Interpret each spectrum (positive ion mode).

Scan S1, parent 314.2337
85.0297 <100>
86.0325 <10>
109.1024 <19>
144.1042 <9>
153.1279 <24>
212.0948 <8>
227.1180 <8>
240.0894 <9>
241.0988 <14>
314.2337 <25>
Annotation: The ion is C17H32NO4+. Class: Fatty Acyls. Confidence 0.97. Observed at 259 s.
Annotated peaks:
  m/z 85.0297 C4H5O2+
  m/z 109.1024 C8H13+
  m/z 153.1279 C10H17O+ loss of C7H15NO3
  m/z 314.2337 C17H32NO4+ precursor

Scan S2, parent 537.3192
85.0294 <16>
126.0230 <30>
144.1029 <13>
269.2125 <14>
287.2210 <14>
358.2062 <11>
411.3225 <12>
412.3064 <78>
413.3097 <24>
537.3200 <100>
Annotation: Ion C25H49N2O8S+, likely [M+H]+ of C25H48N2O8S; structure open. Class: Fatty Acyls. Confidence 0.93. Observed at 274 s.
Annotated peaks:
  m/z 85.0294 C4H5O2+
  m/z 126.0230 C2H8NO3S+
  m/z 144.1029 C7H14NO2+
  m/z 269.2125 C16H29O3+
  m/z 358.2062 C18H32NO4S+ loss of C7H17NO4
  m/z 411.3225 C23H43N2O4+ loss of C2H6O4S
  m/z 412.3064 C23H42NO5+ loss of C2H7NO3S
  m/z 537.3200 C25H49N2O8S+ precursor
Possible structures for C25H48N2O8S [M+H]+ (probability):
  C[N+](C)(C)CC(CC(=O)[O-])OC(=O)CCCCCCCCCCCCCCC(=O)NCCS(=O)(=O)O (in silico), p=22%
  not listed, p=78%

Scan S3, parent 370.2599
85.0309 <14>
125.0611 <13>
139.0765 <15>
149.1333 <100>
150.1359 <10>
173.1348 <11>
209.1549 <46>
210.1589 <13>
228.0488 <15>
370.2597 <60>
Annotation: The ion is C20H36NO5+. Confidence 0.96. Observed at 279 s.
Annotated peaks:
  m/z 125.0611 C7H9O2+
  m/z 139.0765 C8H11O2+
  m/z 149.1333 C11H17+
  m/z 209.1549 C13H21O2+ loss of C7H15NO3
  m/z 370.2597 C20H36NO5+ precursor

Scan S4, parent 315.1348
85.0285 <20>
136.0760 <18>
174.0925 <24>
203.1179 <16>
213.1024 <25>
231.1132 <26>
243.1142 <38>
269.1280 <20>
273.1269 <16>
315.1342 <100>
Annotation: Ion C17H19N2O4+, likely [M+H]+ of C17H18N2O4; structure open. Confidence 0.81. Observed at 280 s.
Annotated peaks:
  m/z 85.0285 C4H5O2+
  m/z 136.0760 C8H10NO+ loss of C9H9NO3
  m/z 174.0925 C11H12NO+ loss of C6H7NO3
  m/z 203.1179 C12H15N2O+ loss of C5H4O3
  m/z 213.1024 C13H13N2O+ loss of C4H6O3
  m/z 231.1132 C13H15N2O2+ loss of C4H4O2
  m/z 243.1142 C14H15N2O2+ loss of C3H4O2
  m/z 315.1342 C17H19N2O4+ precursor

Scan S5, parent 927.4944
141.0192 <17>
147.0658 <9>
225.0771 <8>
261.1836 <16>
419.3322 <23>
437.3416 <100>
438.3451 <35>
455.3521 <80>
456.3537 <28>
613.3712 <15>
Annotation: Ion C47H75O18+, likely [M+H]+ of C47H74O18; structure open. Class: Prenol lipids. Confidence 0.94. Observed at 289 s.
Annotated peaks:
  m/z 141.0192 C6H5O4+
  m/z 147.0658 C6H11O4+
  m/z 225.0771 C11H13O5+
  m/z 419.3322 C30H43O+
  m/z 437.3416 C30H45O2+
  m/z 455.3521 C30H47O3+

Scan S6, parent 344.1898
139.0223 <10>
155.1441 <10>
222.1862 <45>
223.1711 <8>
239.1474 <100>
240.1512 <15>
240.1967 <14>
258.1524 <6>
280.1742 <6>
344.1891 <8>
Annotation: Ion formula probably C17H30NO4S+. Confidence 0.57. Observed at 300 s.
Annotated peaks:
  m/z 139.0223 C7H7OS+
  m/z 155.1441 C10H19O+ loss of C7H11NO3S
  m/z 222.1862 C14H24NO+ loss of C3H6O3S
  m/z 223.1711 C14H23O2+ loss of C3H7NO2S
  m/z 239.1474 C14H23OS+ loss of C3H7NO3
  m/z 240.1967 C14H26NO2+ loss of C3H4O2S
  m/z 258.1524 C13H24NO2S+ loss of C4H6O2
  m/z 280.1742 C16H26NOS+ loss of CH2O2 + H2O
  m/z 344.1891 C17H30NO4S+ precursor

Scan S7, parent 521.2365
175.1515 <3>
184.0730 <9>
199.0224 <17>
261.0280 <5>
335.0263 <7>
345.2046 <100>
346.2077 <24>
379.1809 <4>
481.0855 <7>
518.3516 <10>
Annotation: Ion C25H38NaO10+, likely [M+Na]+ of C25H38O10; structure open. Confidence 0.92. Observed at 307 s.
Annotated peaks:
  m/z 199.0224 C6H8NaO6+
  m/z 345.2046 C19H30NaO4+ loss of C6H8O6

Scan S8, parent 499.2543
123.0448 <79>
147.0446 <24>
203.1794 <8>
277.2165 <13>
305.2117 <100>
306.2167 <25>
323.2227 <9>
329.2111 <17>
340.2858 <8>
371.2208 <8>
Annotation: Ion C25H39O10+, likely [M+H]+ of C25H38O10; structure open. Confidence 0.91. Observed at 307 s.
Annotated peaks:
  m/z 123.0448 C7H7O2+
  m/z 147.0446 C9H7O2+
  m/z 203.1794 C15H23+
  m/z 277.2165 C18H29O2+
  m/z 305.2117 C19H29O3+ loss of C6H10O7
  m/z 323.2227 C19H31O4+ loss of C6H8O6
  m/z 329.2111 C21H29O3+ loss of C4H10O7

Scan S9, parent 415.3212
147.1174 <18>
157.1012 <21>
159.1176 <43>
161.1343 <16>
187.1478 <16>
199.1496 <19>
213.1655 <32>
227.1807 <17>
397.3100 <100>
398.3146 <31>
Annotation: Level 2: trihydroxycholestanoic acid | C27H46O5 | [M+H-2H2O]+ | CC(CCCC(C)C1CCC2C3C(O)CC4CC(O)CCC4(C)C3CC(O)C12C)C(=O)O. Belongs to Steroids and steroid derivatives. Observed at 314 s.
Annotated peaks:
  m/z 147.1174 C11H15+
  m/z 157.1012 C12H13+
  m/z 159.1176 C12H15+
  m/z 199.1496 C15H19+
  m/z 213.1655 C16H21+
  m/z 227.1807 C17H23+ loss of C10H20O3
  m/z 397.3100 C27H41O2+ loss of H2O

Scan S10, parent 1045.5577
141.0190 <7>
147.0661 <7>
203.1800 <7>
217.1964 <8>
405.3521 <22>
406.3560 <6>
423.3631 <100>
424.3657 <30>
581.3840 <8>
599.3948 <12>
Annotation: Ion C52H85O21+, likely [M+H]+ of C52H84O21; structure open. Confidence 0.95. Observed at 315 s.
Annotated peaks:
  m/z 141.0190 C6H5O4+
  m/z 147.0661 C6H11O4+
  m/z 203.1800 C15H23+
  m/z 217.1964 C16H25+
  m/z 405.3521 C30H45+
  m/z 423.3631 C30H47O+
  m/z 581.3840 C36H53O6+
  m/z 599.3948 C36H55O7+
Possible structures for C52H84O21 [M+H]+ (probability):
  CC1OC(OC2C(OC3C(OC4CCC5(C)C(CCC6(C)C5CC=C5C7CC(C)(C)CC(OC8OCC(O)C(O)C8O)C7(C)CCC56C)C4(C)CO)OC(C(=O)O)C(O)C3O)OCC(O)C2O)C(O)C(O)C1O, p=18%
  not listed, p=82%

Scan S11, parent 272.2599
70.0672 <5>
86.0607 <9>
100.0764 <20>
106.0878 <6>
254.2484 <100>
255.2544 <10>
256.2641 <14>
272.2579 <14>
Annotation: Ion C16H34NO2+, likely [M+H]+ of C16H33NO2; structure open. Confidence 0.80. Observed at 317 s.
Annotated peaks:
  m/z 86.0607 C4H8NO+ loss of C12H26O
  m/z 100.0764 C5H10NO+ loss of C11H24O
  m/z 106.0878 C4H12NO2+ loss of C12H22
  m/z 254.2484 C16H32NO+ loss of H2O
  m/z 272.2579 C16H34NO2+ precursor
Possible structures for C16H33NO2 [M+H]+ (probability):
  CCCCCCCCCCCCN1CCOC(O)C1 (in silico), p=11%
  not listed, p=89%

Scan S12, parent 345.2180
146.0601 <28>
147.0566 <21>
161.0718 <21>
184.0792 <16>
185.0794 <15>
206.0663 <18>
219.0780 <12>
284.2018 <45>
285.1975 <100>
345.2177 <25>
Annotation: Ion C20H29N2O3+, likely [M+H]+ of C20H28N2O3; structure open. Confidence 0.84. Observed at 318 s.
Annotated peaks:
  m/z 146.0601 C9H8NO+ loss of C11H21NO2
  m/z 147.0566 C8H7N2O+ loss of C12H22O2
  m/z 161.0718 C9H9N2O+ loss of C11H20O2
  m/z 219.0780 C11H11N2O3+ loss of C9H18
  m/z 284.2018 C19H26NO+ loss of CH3NO2
  m/z 285.1975 C18H25N2O+ loss of C2H4O2
  m/z 345.2177 C20H29N2O3+ precursor

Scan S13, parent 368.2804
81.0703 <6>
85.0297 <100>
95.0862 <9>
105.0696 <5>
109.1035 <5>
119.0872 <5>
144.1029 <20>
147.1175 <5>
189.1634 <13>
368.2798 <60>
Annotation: The ion is C21H38NO4+. Class: Fatty Acyls. Confidence 1.00. Observed at 326 s.
Annotated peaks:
  m/z 81.0703 C6H9+
  m/z 85.0297 C4H5O2+
  m/z 95.0862 C7H11+
  m/z 105.0696 C8H9+
  m/z 144.1029 C7H14NO2+
  m/z 147.1175 C11H15+
  m/z 368.2798 C21H38NO4+ precursor

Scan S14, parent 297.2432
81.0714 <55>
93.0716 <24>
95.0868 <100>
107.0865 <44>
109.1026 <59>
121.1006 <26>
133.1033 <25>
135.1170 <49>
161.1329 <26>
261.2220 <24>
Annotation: The ion is C18H33O3+. Confidence 1.00. Observed at 331 s.
Annotated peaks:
  m/z 95.0868 C7H11+
  m/z 107.0865 C8H11+ loss of C10H22O3
  m/z 109.1026 C8H13+ loss of C10H20O3
  m/z 135.1170 C10H15+ loss of C8H18O3
  m/z 161.1329 C12H17+ loss of C6H16O3
  m/z 261.2220 C18H29O+ loss of 2 H2O

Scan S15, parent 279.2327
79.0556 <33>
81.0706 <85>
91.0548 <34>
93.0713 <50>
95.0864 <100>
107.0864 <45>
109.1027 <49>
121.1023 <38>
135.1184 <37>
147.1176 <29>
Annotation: The ion is C18H31O2+. Class: Fatty Acyls. Confidence 1.00. Observed at 331 s.
Annotated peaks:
  m/z 81.0706 C6H9+ loss of C12H22O2
  m/z 91.0548 C7H7+ loss of C11H24O2
  m/z 93.0713 C7H9+ loss of C11H22O2
  m/z 95.0864 C7H11+ loss of C11H20O2
  m/z 107.0864 C8H11+ loss of C10H20O2
  m/z 109.1027 C8H13+ loss of C10H18O2
  m/z 121.1023 C9H13+ loss of C9H18O2
  m/z 135.1184 C10H15+ loss of C8H16O2
  m/z 147.1176 C11H15+ loss of C7H16O2

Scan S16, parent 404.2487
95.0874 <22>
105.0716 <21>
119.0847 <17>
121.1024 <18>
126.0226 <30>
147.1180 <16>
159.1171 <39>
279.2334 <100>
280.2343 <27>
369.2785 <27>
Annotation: The ion is best explained as C20H38NO5S+. Observed at 344 s.
Annotated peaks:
  m/z 121.1024 C9H13+
  m/z 126.0226 C2H8NO3S+
  m/z 147.1180 C11H15+
  m/z 159.1171 C12H15+
  m/z 279.2334 C18H31O2+ loss of C2H7NO3S

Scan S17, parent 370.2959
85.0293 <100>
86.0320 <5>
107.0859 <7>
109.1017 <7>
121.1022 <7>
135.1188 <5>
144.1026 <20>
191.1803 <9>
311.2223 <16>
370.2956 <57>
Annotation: Level 3: CAR 14:1 | C21H39NO4 | [M+H]+. The chain is known only by its carbons and double bonds. Observed at 345 s.
Annotated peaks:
  m/z 85.0293 C4H5O2+
  m/z 107.0859 C8H11+
  m/z 109.1017 C8H13+
  m/z 121.1022 C9H13+
  m/z 144.1026 C7H14NO2+
  m/z 191.1803 C14H23+ loss of C7H17NO4
  m/z 311.2223 C18H31O4+ loss of C3H9N
  m/z 370.2956 C21H40NO4+ precursor

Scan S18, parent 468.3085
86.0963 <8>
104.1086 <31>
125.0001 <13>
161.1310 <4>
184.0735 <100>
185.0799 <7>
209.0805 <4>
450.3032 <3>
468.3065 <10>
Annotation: Level 3: LPC 14:0 | C22H46NO7P | [M+H]+. Observed at 354 s.
Annotated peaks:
  m/z 86.0963 C5H12N+
  m/z 125.0001 C2H6O4P+
  m/z 184.0735 C5H15NO4P+
  m/z 468.3065 C22H47NO7P+ precursor

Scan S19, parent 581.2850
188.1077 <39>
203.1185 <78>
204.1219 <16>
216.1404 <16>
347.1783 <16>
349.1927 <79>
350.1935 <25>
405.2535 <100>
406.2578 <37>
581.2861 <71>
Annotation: Unassigned. Observed at 358 s.

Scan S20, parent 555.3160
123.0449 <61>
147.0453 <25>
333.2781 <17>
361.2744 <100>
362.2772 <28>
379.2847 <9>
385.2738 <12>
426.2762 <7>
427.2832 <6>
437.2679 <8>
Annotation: Ion C29H47O10+, likely [M+H]+ of C29H46O10; structure open. Confidence 0.95. Observed at 366 s.
Annotated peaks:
  m/z 123.0449 C7H7O2+
  m/z 147.0453 C9H7O2+
  m/z 361.2744 C23H37O3+ loss of C6H10O7
  m/z 379.2847 C23H39O4+ loss of C6H8O6
  m/z 385.2738 C25H37O3+ loss of C4H10O7

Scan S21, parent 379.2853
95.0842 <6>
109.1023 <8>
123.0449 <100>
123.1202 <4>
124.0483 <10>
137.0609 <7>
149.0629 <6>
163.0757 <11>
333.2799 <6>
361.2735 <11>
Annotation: The ion is C23H39O4+. Confidence 0.93. Observed at 366 s.
Annotated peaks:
  m/z 109.1023 C8H13+
  m/z 123.0449 C7H7O2+
  m/z 137.0609 C8H9O2+
  m/z 163.0757 C10H11O2+
  m/z 333.2799 C22H37O2+ loss of CH2O2
  m/z 361.2735 C23H37O3+ loss of H2O

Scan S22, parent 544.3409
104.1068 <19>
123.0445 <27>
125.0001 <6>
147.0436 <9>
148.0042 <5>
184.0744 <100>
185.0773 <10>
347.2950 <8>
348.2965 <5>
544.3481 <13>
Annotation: Fragments are those of a lysophosphatidylcholine. Mass fits LPC 20:4, C28H50NO7P, as [M+H]+. The chain is known only by its carbons and double bonds. Observed at 378 s.
Annotated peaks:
  m/z 104.1068 C5H14NO+
  m/z 123.0445 C7H7O2+
  m/z 125.0001 C2H6O4P+
  m/z 184.0744 C5H15NO4P+
  m/z 347.2950 C23H39O2+ loss of C5H12NO5P
  m/z 544.3481 C28H51NO7P+ precursor

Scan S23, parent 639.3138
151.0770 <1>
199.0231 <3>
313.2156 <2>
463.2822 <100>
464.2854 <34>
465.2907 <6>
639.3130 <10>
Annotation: Ion C34H48NaO10+, likely [M+Na]+ of C34H48O10; structure open. Confidence 0.99. Observed at 383 s.
Annotated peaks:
  m/z 463.2822 C28H40NaO4+ loss of C6H8O6
  m/z 639.3130 C34H48NaO10+ precursor

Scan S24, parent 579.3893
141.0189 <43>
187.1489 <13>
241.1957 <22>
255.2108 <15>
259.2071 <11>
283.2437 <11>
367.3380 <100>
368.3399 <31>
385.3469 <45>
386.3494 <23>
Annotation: The ion is C33H55O8+. Class: Steroids and steroid derivatives. Confidence 0.99. Observed at 400 s.
Annotated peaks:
  m/z 141.0189 C6H5O4+
  m/z 187.1489 C14H19+
  m/z 241.1957 C18H25+
  m/z 255.2108 C19H27+
  m/z 259.2071 C18H27O+
  m/z 283.2437 C21H31+
  m/z 367.3380 C27H43+
  m/z 385.3469 C27H45O+ loss of C6H10O7

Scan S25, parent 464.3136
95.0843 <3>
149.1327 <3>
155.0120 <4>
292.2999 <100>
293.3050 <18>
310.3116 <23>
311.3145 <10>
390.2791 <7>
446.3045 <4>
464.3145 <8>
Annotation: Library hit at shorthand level: LPE O-18:2 | C23H46NO6P | [M+H]+. Belongs to ether lysophosphatidylethanolamine. Observed at 402 s.
Annotated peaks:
  m/z 155.0120 C3H8O5P+
  m/z 292.2999 C20H38N+ loss of C3H9O6P
  m/z 310.3116 C20H40NO+ loss of C3H7O5P
  m/z 390.2791 C20H41NO4P+ loss of C3H6O2
  m/z 446.3045 C23H45NO5P+ loss of H2O
  m/z 464.3145 C23H47NO6P+ precursor

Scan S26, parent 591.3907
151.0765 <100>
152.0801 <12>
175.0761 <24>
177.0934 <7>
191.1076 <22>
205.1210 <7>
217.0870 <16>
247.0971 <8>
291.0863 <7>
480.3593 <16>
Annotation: The ion is C34H55O8+. Class: Prenol lipids. Confidence 0.95. Observed at 426 s.
Annotated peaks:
  m/z 151.0765 C9H11O2+
  m/z 175.0761 C11H11O2+
  m/z 191.1076 C12H15O2+
  m/z 217.0870 C13H13O3+
  m/z 247.0971 C14H15O4+
  m/z 291.0863 C15H15O6+
  m/z 480.3593 C32H48O3+•

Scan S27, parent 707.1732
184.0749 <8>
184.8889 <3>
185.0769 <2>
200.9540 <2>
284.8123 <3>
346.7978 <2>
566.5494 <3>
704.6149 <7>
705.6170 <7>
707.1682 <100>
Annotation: No annotation. Observed at 557 s.

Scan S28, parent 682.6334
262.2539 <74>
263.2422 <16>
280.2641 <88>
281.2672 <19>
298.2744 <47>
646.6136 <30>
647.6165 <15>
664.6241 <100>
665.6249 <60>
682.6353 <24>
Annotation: Ion C42H84NO5+, likely [M+H]+ of C42H83NO5; structure open. Confidence 0.98. Observed at 565 s.
Annotated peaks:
  m/z 262.2539 C18H32N+
  m/z 280.2641 C18H34NO+
  m/z 298.2744 C18H36NO2+
  m/z 646.6136 C42H80NO3+ loss of 2 H2O
  m/z 664.6241 C42H82NO4+ loss of H2O
  m/z 682.6353 C42H84NO5+ precursor

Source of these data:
Source: Mus musculus
Instrument: maXis
Study design: Fecal metabolomics of mice in a study of how CRTAM modulation affects the balance between gut microbiota and the mucosal immune system, at baseline and during enteric Salmonella infection. Fecal samples were collected from individual mice at several days around infection, alongside extraction blanks.
Extract: 50% methanol
Material: feces
Method: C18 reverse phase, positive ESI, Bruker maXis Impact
Sex: male
Time: day 0
Treatment: Salmonella infection
Health: healthy
Study: SEED - Mouse Fecal Samples
